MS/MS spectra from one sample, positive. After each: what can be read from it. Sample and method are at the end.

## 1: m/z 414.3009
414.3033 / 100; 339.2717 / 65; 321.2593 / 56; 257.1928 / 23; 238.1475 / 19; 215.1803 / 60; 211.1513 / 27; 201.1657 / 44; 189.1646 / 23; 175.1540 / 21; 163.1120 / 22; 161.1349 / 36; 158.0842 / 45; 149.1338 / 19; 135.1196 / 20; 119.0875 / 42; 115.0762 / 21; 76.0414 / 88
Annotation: No confident match or formula.

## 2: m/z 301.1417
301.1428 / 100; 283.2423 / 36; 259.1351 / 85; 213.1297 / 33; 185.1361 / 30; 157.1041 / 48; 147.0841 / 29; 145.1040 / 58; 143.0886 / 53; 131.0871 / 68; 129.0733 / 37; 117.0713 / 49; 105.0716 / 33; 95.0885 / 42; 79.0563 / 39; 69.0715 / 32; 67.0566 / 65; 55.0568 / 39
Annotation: Unassigned.

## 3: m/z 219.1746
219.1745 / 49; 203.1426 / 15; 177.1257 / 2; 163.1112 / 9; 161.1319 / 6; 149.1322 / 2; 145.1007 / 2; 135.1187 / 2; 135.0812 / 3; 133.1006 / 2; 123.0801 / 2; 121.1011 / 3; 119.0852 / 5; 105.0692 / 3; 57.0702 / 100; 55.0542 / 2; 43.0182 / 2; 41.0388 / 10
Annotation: The ion is C15H23O+. (p = 1.00).
Ranked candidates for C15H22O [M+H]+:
C=C1C=C(C(C)(C)C)C(=O)C(C(C)(C)C)=C1: 17%
3,5-Di-tert-butylbenzaldehyde, CC(C)(C)c1cc(C=O)cc(C(C)(C)C)c1: 5%
other: 78%
Fragment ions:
41.0388: C3H5+
57.0702: C4H9+
119.0852: C9H11+
161.1319: C12H17+ loss of C3H6O
163.1112: C11H15O+ loss of C4H8
203.1426: C14H19O+ loss of CH4
219.1745: C15H23O+ (precursor)

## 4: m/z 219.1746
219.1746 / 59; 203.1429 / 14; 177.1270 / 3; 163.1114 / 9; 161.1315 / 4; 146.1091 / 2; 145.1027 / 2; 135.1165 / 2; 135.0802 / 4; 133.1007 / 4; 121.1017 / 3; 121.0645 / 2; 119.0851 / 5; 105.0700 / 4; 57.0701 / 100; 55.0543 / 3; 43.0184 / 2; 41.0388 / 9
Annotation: The ion is C15H23O+. (p = 1.00).
Ranked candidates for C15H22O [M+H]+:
C=C1C=C(C(C)(C)C)C(=O)C(C(C)(C)C)=C1: 17%
3,5-Di-tert-butylbenzaldehyde, CC(C)(C)c1cc(C=O)cc(C(C)(C)C)c1: 5%
other: 78%
Fragment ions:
41.0388: C3H5+
57.0701: C4H9+
105.0700: C8H9+
119.0851: C9H11+
133.1007: C10H13+ loss of C5H10O
135.0802: C9H11O+ loss of C6H12
161.1315: C12H17+ loss of C3H6O
163.1114: C11H15O+ loss of C4H8
203.1429: C14H19O+ loss of CH4
219.1746: C15H23O+ (precursor)

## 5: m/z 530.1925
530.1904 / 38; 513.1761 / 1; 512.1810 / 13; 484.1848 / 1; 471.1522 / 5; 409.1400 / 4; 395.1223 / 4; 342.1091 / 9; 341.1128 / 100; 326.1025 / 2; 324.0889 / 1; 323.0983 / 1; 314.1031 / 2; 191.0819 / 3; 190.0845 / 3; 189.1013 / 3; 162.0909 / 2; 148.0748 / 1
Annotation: Level 4: C22H24FN9O6 | [M+H]+.
Fragment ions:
471.1522: C20H20FN8O5+ loss of C2H5NO
512.1810: C22H23FN9O5+ loss of H2O
530.1904: C22H25FN9O6+ (precursor)

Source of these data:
Sample origin: Homo sapiens
Instrument: 6545 Q-TOF LC/MS
Dose: 50 uL injection
Dataset: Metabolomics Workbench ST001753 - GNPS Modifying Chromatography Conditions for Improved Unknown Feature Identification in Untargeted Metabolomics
